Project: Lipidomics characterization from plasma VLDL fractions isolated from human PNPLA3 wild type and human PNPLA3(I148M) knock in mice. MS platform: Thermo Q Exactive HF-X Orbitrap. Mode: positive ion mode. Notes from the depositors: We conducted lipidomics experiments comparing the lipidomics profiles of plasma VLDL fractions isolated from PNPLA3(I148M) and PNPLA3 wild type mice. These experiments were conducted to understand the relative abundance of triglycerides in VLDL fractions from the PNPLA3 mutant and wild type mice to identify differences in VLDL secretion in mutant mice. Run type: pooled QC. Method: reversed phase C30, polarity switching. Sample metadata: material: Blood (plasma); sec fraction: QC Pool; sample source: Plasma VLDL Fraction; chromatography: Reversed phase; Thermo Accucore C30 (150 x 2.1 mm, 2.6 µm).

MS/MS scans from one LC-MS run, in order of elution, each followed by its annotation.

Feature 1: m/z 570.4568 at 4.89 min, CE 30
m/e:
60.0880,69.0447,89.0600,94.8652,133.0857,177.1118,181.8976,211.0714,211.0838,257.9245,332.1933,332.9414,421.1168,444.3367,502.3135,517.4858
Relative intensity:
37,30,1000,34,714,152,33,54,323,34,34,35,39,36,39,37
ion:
-,-,C4H9O2+,-,C6H13O3+,C8H17O4+,-,-,-,-,-,-,-,-,-,-
-> C29H64NO9+; most likely C29H60O9 as [M+NH4]+. No structure assigned. Class: Organooxygen compounds. Estimated probability 0.91.
Possible structures for C29H60O9 [M+NH4]+ (probability): CCCCCCCCCCCC(C)OCCOCCOCCOCCOCCOCCOCCOCCO, p=0.26 | CCCCCCCCCCCCCOCCOCCOCCOCCOCCOCCOCCOCCO, p=0.14 | CCCCCCCCCCC(CC)OCCOCCOCCOCCOCCOCCOCCOCCO (in silico), p=0.04 | CCCCCCC(CCCCCC)OCCOCCOCCOCCOCCOCCOCCOCCO (in silico), p=0.03 | none of these, p=0.53

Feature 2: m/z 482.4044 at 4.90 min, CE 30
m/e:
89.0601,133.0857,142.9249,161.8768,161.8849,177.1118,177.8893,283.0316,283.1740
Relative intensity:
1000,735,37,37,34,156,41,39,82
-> C25H56NO7+; most likely C25H52O7 as [M+NH4]+. No structure assigned. Estimated probability 0.92.
Possible structures for C25H52O7 [M+NH4]+ (probability): CCCCCCCCCCCCCOCCOCCOCCOCCOCCOCCO, p=0.28 | CCCCCCCCCCCC(C)OCCOCCOCCOCCOCCOCCO (in silico), p=0.06 | none of these, p=0.66

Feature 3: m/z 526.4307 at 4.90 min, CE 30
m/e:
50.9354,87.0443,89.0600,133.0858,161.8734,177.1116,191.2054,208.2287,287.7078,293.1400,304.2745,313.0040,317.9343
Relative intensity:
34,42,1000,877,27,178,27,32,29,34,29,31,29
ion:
-,C4H7O2+,-,-,-,-,-,-,-,-,-,-,-
-> C27H60NO8+; most likely C27H56O8 as [M+NH4]+. No structure assigned. Estimated probability 0.95.
Possible structures for C27H56O8 [M+NH4]+ (probability): CCCCCCCCCCCCCOCCOCCOCCOCCOCCOCCOCCO, p=0.19 | CCCCCCCCCCCC(C)OCCOCCOCCOCCOCCOCCOCCO (in silico), p=0.10 | none of these, p=0.71

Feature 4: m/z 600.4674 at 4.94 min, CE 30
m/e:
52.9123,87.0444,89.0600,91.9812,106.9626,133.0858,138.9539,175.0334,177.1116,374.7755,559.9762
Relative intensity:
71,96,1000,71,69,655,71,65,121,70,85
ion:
-,C4H7O2+,C4H9O2+,-,-,C6H13O3+,-,-,C8H17O4+,-,-
-> [M+NH4]+ of C30H62O10: Polidocanol, CCCCCCCCCCCCOCCOCCOCCOCCOCCOCCOCCOCCOCCO, or an isomer much like it. Class: Organooxygen compounds. Estimated probability 0.95.
Possible structures for C30H62O10 [M+NH4]+ (probability): Polidocanol, CCCCCCCCCCCCOCCOCCOCCOCCOCCOCCOCCOCCOCCO, p=0.43 | none of these, p=0.57

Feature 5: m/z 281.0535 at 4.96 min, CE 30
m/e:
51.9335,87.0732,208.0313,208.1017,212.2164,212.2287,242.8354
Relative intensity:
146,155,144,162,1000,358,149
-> Unknown.

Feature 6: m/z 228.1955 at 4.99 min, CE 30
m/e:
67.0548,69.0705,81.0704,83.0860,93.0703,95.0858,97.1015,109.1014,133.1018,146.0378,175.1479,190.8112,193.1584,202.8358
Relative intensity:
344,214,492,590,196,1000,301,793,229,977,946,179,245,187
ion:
C5H7+,C5H9+,C6H9+,C6H11+,C7H9+,C7H11+,C7H13+,C8H13+,C10H13+ (C3H13NO2 lost),-,C13H19+ (2 H2O + NH3 lost),-,C13H21O+ (H2O + NH3 lost),-
-> Composition C13H26NO2+; not identified further. Estimated probability 1.00.

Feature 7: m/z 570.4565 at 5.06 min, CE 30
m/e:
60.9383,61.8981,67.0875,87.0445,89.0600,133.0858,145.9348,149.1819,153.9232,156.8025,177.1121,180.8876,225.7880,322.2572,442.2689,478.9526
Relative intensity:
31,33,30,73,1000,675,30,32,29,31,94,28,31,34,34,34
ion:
-,-,-,C4H7O2+,C4H9O2+,C6H13O3+,-,-,-,-,C8H17O4+,-,-,-,-,-
-> C29H64NO9+; most likely C29H60O9 as [M+NH4]+. No structure assigned. Class: Organooxygen compounds. Estimated probability 0.93.
Possible structures for C29H60O9 [M+NH4]+ (probability): CCCCCCCCCCCC(C)OCCOCCOCCOCCOCCOCCOCCOCCO, p=0.26 | CCCCCCCCCCCCCOCCOCCOCCOCCOCCOCCOCCOCCO, p=0.14 | CCCCCCCCCCC(CC)OCCOCCOCCOCCOCCOCCOCCOCCO (in silico), p=0.04 | CCCCCCC(CCCCCC)OCCOCCOCCOCCOCCOCCOCCOCCO (in silico), p=0.03 | none of these, p=0.53

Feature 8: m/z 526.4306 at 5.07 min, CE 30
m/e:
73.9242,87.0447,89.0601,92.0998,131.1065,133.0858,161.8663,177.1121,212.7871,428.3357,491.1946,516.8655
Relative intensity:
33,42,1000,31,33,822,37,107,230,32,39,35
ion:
-,C4H7O2+,-,-,-,-,-,-,-,-,-,-
-> C27H60NO8+; most likely C27H56O8 as [M+NH4]+. No structure assigned. Class: Organooxygen compounds. Estimated probability 0.94.
Possible structures for C27H56O8 [M+NH4]+ (probability): CCCCCCCCCCCCCOCCOCCOCCOCCOCCOCCOCCO, p=0.19 | CCCCCCCCCCCC(C)OCCOCCOCCOCCOCCOCCOCCO (in silico), p=0.10 | none of these, p=0.71

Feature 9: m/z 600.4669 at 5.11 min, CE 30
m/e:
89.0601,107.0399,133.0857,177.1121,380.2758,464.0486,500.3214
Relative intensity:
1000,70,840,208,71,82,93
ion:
C4H9O2+,-,C6H13O3+,C8H17O4+,-,-,-
-> [M+NH4]+ of C30H62O10: Polidocanol, CCCCCCCCCCCCOCCOCCOCCOCCOCCOCCOCCOCCOCCO, or an isomer much like it. Class: Organooxygen compounds. Estimated probability 0.96.
Possible structures for C30H62O10 [M+NH4]+ (probability): Polidocanol, CCCCCCCCCCCCOCCOCCOCCOCCOCCOCCOCCOCCOCCO, p=0.43 | none of these, p=0.57

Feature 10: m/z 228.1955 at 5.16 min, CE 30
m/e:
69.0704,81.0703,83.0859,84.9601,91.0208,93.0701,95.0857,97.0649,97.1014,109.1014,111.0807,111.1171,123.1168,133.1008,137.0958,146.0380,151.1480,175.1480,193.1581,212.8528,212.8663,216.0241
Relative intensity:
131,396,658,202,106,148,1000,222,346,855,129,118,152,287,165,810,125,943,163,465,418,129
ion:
C5H9+,C6H9+,C6H11+,-,-,C7H9+,C7H11+,C6H9O+,C7H13+,C8H13+,C7H11O+,C8H15+,C9H15+,C10H13+ (C3H13NO2 lost),-,-,C11H19+ (C2H7NO2 lost),C13H19+ (2 H2O + NH3 lost),C13H21O+ (H2O + NH3 lost),-,-,-
-> Composition C13H26NO2+; not identified further. Estimated probability 1.00.

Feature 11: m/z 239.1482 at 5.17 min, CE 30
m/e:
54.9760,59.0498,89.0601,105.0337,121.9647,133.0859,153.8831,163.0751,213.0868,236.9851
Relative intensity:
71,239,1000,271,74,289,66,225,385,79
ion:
-,C3H7O+,C4H9O2+,C7H5O+,-,C6H13O3+,-,-,-,-
-> C10H23O6+; most likely C10H22O6 as [M+H]+. No structure assigned. Class: Organooxygen compounds. Estimated probability 0.96.
Possible structures for C10H22O6 [M+H]+ (probability): pentaethylene glycol, OCCOCCOCCOCCOCCO, p=0.30 | none of these, p=0.70

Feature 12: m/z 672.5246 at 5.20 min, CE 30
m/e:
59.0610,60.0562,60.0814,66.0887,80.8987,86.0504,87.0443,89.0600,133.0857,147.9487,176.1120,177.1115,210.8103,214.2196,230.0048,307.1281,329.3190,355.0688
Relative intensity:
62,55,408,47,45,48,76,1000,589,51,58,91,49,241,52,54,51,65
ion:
-,-,-,-,-,-,C4H7O2+,C4H9O2+,C6H13O3+,-,-,C8H17O4+,-,-,-,-,-,-
-> Composition C34H74NO11+; not identified further. Class: Organooxygen compounds. Estimated probability 0.99.

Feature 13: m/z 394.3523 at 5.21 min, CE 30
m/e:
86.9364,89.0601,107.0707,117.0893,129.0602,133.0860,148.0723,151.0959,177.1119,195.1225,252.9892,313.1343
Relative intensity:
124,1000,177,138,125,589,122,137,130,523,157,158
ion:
-,-,C4H11O3+,-,-,-,-,C6H15O4+,-,C8H19O5+,-,-
-> C21H48NO5+; most likely C21H44O5 as [M+NH4]+. No structure assigned. Class: Organooxygen compounds. Estimated probability 0.95.
Possible structures for C21H44O5 [M+NH4]+ (probability): 2-[2-[2-(2-tridecoxyethoxy)ethoxy]ethoxy]ethanol, CCCCCCCCCCCCCOCCOCCOCCOCCO, p=0.09 | 2-[2-[2-(2-tridecan-7-yloxyethoxy)ethoxy]ethoxy]ethanol, CCCCCCC(CCCCCC)OCCOCCOCCOCCO, p=0.06 | CCCCCCCCCCCC(C)OCCOCCOCCOCCO (in silico), p=0.04 | none of these, p=0.81

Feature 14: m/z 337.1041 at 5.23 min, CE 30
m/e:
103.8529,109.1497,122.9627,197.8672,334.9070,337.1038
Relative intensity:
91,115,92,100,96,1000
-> No confident match or formula.

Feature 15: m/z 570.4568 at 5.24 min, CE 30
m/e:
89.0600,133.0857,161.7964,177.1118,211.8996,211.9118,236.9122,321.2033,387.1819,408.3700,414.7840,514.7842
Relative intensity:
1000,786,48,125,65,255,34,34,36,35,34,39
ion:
C4H9O2+,C6H13O3+,-,C8H17O4+,-,-,-,-,-,-,-,-
-> C29H64NO9+; most likely C29H60O9 as [M+NH4]+. No structure assigned. Class: Organooxygen compounds. Estimated probability 0.92.
Possible structures for C29H60O9 [M+NH4]+ (probability): CCCCCCCCCCCC(C)OCCOCCOCCOCCOCCOCCOCCOCCO, p=0.26 | CCCCCCCCCCCCCOCCOCCOCCOCCOCCOCCOCCOCCO, p=0.14 | CCCCCCCCCCC(CC)OCCOCCOCCOCCOCCOCCOCCOCCO (in silico), p=0.04 | CCCCCCC(CCCCCC)OCCOCCOCCOCCOCCOCCOCCOCCO (in silico), p=0.03 | none of these, p=0.53

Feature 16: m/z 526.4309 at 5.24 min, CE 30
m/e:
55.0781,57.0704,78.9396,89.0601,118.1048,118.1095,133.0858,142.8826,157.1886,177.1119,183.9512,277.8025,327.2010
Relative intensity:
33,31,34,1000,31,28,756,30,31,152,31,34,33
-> C27H60NO8+; most likely C27H56O8 as [M+NH4]+. No structure assigned. Class: Organooxygen compounds. Estimated probability 0.96.
Possible structures for C27H56O8 [M+NH4]+ (probability): CCCCCCCCCCCCCOCCOCCOCCOCCOCCOCCOCCO, p=0.19 | CCCCCCCCCCCC(C)OCCOCCOCCOCCOCCOCCOCCO (in silico), p=0.10 | none of these, p=0.71

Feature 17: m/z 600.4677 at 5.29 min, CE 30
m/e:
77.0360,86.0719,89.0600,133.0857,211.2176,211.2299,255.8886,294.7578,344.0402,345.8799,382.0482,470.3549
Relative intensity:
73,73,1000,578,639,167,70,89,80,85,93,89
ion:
-,-,C4H9O2+,C6H13O3+,-,-,-,-,-,-,-,-
-> [M+NH4]+ of C30H62O10: Polidocanol, CCCCCCCCCCCCOCCOCCOCCOCCOCCOCCOCCOCCOCCO, or an isomer much like it. Class: Organooxygen compounds. Estimated probability 1.00.
Possible structures for C30H62O10 [M+NH4]+ (probability): Polidocanol, CCCCCCCCCCCCOCCOCCOCCOCCOCCOCCOCCOCCOCCO, p=0.44 | CCCCCCCOCCOCCOCCOCCOCCOCCOCCOCCOCCOCCCCC, p=0.10 | CCCCCCOCCOCCOCCOCCOCCOCCOCCOCCOCCOCCCCCC, p=0.08 | CCCCCCCCOCCOCCOCCOCCOCCOCCOCCOCCOCCOCCCC, p=0.04 | none of these, p=0.34

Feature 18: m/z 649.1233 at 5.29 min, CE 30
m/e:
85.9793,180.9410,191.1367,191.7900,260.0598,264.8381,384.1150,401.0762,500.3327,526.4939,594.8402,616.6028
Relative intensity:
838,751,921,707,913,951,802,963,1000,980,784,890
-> Unknown.

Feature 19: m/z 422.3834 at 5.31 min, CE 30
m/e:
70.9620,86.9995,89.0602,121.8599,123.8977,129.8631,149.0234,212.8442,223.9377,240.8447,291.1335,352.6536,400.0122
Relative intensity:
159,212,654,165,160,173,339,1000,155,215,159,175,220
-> No annotation.

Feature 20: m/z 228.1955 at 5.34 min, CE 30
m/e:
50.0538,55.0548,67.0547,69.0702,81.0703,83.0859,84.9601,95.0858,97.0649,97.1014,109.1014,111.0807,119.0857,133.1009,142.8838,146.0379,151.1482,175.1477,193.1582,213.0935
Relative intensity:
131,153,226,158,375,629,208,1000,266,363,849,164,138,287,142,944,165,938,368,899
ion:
-,C4H7+,C5H7+,C5H9+,C6H9+,C6H11+,-,C7H11+,C6H9O+,C7H13+,C8H13+,C7H11O+,C9H11+,C10H13+ (C3H13NO2 lost),-,-,C11H19+ (C2H7NO2 lost),C13H19+ (2 H2O + NH3 lost),C13H21O+ (H2O + NH3 lost),-
-> Composition C13H26NO2+; not identified further. Estimated probability 1.00.
